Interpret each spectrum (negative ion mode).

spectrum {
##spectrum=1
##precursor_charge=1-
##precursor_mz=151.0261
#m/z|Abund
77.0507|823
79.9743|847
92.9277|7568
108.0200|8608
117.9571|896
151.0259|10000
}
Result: Ion formula C5H3N4O2-; adduct and structure open. It comes off at 1.8 min. CE 35.
Assigned peaks: 108.0200 C4H2N3O- loss of HNCO; 151.0259 C5H3N4O2- precursor

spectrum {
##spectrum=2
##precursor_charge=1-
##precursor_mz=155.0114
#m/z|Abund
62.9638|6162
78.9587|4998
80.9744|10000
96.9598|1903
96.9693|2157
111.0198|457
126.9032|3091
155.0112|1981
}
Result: Ion formula C3H8O5P-; adduct and structure open. It comes off at 1.8 min. CE 35.
Assigned peaks: 78.9587 O3P- loss of C3H8O2; 80.9744 H2O3P- loss of C3H6O2; 96.9693 H2O4P- loss of C3H6O; 155.0112 C3H8O5P- precursor

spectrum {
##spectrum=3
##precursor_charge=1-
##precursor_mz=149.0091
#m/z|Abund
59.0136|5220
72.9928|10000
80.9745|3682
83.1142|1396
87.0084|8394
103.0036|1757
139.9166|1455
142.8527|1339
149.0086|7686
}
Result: Ion formula C4H5O6-; adduct and structure open. It comes off at 1.8 min. CE 35.
Assigned peaks: 59.0136 C2H3O2- loss of C2H2O4; 72.9928 C2HO3- loss of C2H4O3; 87.0084 C3H3O3- loss of CH2O3; 103.0036 C3H3O4- loss of CH2O2; 149.0086 C4H5O6- precursor

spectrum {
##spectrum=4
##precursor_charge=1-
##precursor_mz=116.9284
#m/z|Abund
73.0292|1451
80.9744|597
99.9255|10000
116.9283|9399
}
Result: No confident match or formula. It comes off at 1.8 min. CE 35.

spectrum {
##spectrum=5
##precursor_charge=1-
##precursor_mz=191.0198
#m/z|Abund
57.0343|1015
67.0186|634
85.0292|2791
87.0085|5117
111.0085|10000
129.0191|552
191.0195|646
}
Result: Neutral formula C6H8O7 ([M-H]-); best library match Citric acid, SMILES O=C(O)CC(O)(CC(=O)O)C(=O)O. It comes off at 1.8 min. CE 35.
Assigned peaks: 57.0343 C3H5O-; 67.0186 C4H3O-; 85.0292 C4H5O2-; 87.0085 C3H3O3-; 111.0085 C5H3O3- loss of CH4O4; 129.0191 C5H5O4- loss of CH2O3; 191.0195 C6H7O7- precursor

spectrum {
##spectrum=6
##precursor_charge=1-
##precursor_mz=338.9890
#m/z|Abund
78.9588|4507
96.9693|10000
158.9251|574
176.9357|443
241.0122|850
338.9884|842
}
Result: C6H13O12P2-; most likely C6H14O12P2 as [M-H]-. No structure assigned. It comes off at 1.8 min. CE 35.
Assigned peaks: 78.9588 O3P-; 96.9693 H2O4P-; 241.0122 C6H10O8P- loss of H3PO4; 338.9884 C6H13O12P2- precursor
Structure candidates for C6H14O12P2 [M-H]-, most likely first: Fosfructose, O=P(O)(O)OCC1OC(O)(COP(=O)(O)O)C(O)C1O (0.30); 1,6-di-O-phosphono-fructose, O=C(COP(=O)(O)O)C(O)C(O)C(O)COP(=O)(O)O (0.14); Fructose 2,6-bisphosphate, O=P(O)(O)OCC1OC(CO)(OP(=O)(O)O)C(O)C1O (0.13); not listed (0.43)

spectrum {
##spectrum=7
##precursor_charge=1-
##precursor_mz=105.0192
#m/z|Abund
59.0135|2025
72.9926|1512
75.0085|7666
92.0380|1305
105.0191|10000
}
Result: Ion formula C3H5O4-; adduct and structure open. It comes off at 1.8 min. CE 35.
Assigned peaks: 59.0135 C2H3O2- loss of CH2O2; 72.9926 C2HO3- loss of CH4O; 75.0085 C2H3O3- loss of CH2O; 105.0191 C3H5O4- precursor

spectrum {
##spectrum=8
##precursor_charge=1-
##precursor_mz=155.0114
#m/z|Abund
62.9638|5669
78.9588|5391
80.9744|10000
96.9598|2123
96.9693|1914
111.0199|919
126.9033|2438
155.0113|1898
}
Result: Ion formula C3H8O5P-; adduct and structure open. It comes off at 1.9 min. CE 35.
Assigned peaks: 78.9588 O3P- loss of C3H8O2; 80.9744 H2O3P- loss of C3H6O2; 96.9693 H2O4P- loss of C3H6O; 155.0113 C3H8O5P- precursor

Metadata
Organism or sample type: Homo sapiens
Mass spectrometer: Thermo Fusion Tribrid Orbitrap
Run details: treatment: before FMT-AID; material: colon biopsy; clinical group: ulcerative colitis; chromatography: Reversed phase; ACQUITY UPLC CSH C18 (100 x 1 mm, 1.7 um); factor: Pre-FMT; sample source: Biopsy
Dataset: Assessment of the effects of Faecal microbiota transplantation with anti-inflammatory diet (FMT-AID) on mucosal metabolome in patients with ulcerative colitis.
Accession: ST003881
